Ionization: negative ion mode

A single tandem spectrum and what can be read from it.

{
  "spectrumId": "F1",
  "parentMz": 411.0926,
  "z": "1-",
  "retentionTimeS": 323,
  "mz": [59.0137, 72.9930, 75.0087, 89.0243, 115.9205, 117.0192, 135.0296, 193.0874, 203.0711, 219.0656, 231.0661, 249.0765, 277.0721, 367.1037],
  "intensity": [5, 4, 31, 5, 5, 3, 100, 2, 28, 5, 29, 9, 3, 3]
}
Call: Formula C18H20O11 ([M-H]-), rings plus double bonds: 9. No structure assigned.
Assigned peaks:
- 59.0137: C2H3O2-
- 72.9930: C2HO3-
- 75.0087: C2H3O3-
- 89.0243: C3H5O3-
- 135.0296: C4H7O5-
- 203.0711: C12H11O3-
- 219.0656: C12H11O4- loss of C6H8O7
- 231.0661: C13H11O4- loss of C5H8O7
- 249.0765: C13H13O5- loss of C5H6O6
